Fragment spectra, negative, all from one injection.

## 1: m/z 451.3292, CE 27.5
451.3291 <999> precursor
83.0503 <241> C5H7O-
225.1609 <119> C12H21N2O2-
81.0346 <81> C5H5O-
433.3184 <61> C24H41N4O3- (H2O lost)
224.1770 <43> C12H22N3O-
333.2298 <42> C18H29N4O2- (C6H14O2 lost)
207.1506 <28> C12H19N2O-
125.0722 <27> C6H9N2O-
242.1876 <16> C12H24N3O2-
ID: Composition C24H43N4O4-; not identified further.

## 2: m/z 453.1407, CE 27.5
147.0454 <999> C9H7O2-
57.0345 <882> C3H5O-
99.0453 <567> C5H7O2-
59.0139 <472> C2H3O2-
101.0246 <329> C4H5O3-
125.0247 <303> C6H5O3-
73.0295 <294> C3H5O2-
71.0139 <166> C3H3O2-
161.0611 <130> C10H9O2-
123.0453 <116> C7H7O2-
ID: C21H25O11-; most likely C21H26O11 as [M-H]-. No structure assigned.

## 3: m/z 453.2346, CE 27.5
453.2345 <999> precursor
321.1920 <849> C15H29O7- (C5H8O4 lost)
101.0245 <596> C4H5O3-
71.0139 <587> C3H3O2-
59.0138 <466> C2H3O2-
73.0295 <381> C3H5O2-
85.0296 <297> C4H5O2-
113.0246 <214> C5H5O3-
161.0457 <201> C6H9O5-
89.0245 <191> C3H5O3-
ID: C20H37O11-; most likely C20H38O11 as [M-H]-. No structure assigned. Likely class: Fatty Acyls.

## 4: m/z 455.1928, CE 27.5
307.1764 <999> C14H27O7- (C8H4O3 lost)
71.0139 <565> C3H3O2-
101.0245 <564> C4H5O3-
161.0458 <471> C6H9O5-
59.0139 <444> C2H3O2-
85.0296 <275> C4H5O2-
113.0246 <248> C5H5O3-
73.0295 <228> C3H5O2-
121.0296 <161> C7H5O2-
455.1907 <131> precursor
ID: C22H31O10-; most likely C22H32O10 as [M-H]-. No structure assigned.

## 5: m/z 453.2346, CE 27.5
453.2345 <999> precursor
321.1920 <849> C15H29O7- (C5H8O4 lost)
101.0245 <596> C4H5O3-
71.0139 <587> C3H3O2-
59.0138 <466> C2H3O2-
73.0295 <381> C3H5O2-
85.0296 <297> C4H5O2-
113.0246 <214> C5H5O3-
161.0457 <201> C6H9O5-
89.0245 <191> C3H5O3-
ID: C20H37O11-; most likely C20H38O11 as [M-H]-. No structure assigned. Likely class: Fatty Acyls.

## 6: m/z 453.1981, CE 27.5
393.1768 <999> C17H29O10- (C2H4O2 lost)
59.0138 <422> C2H3O2-
71.0139 <415> C3H3O2-
101.0246 <352> C4H5O3-
108.0219 <324> C6H4O2-•
109.0297 <313> C6H5O2-
261.1345 <273> C12H21O6- (C7H12O6 lost)
153.0197 <228> C7H5O4-
73.0296 <215> C3H5O2-
152.0121 <192> C7H4O4-•
ID: C19H33O12-; most likely C17H30O10 as [M+CH3COO]-. No structure assigned.

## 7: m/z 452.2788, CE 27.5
255.2331 <999> C16H31O2- (C5H12NO5P lost)
452.2784 <223> precursor
78.9591 <206> O3P-
196.0382 <89> C5H11NO5P-
256.2366 <70>
140.0120 <51> C2H7NO4P-
ID: [M-H]- of LPE 16:0, C21H44NO7P (rule-based lipid annotation). The spectrum gives chain length, not branching or attachment site.

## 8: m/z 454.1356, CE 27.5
109.0296 <999> C6H5O2-
153.0195 <690> C7H5O4-
454.1361 <164> precursor
114.0562 <146> C5H8NO2-
156.0667 <110> C7H10NO3-
59.0138 <88> C2H3O2-
71.0139 <83> C3H3O2-
101.0244 <81> C4H5O3-
65.0397 <74> C5H5-
163.0402 <74> C9H7O3-
ID: Level 4: C20H25NO11 | [M-H]-.

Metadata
Species named by the depositors: Aconitum carmichaelii
Acquired on: Q Exactive
Title: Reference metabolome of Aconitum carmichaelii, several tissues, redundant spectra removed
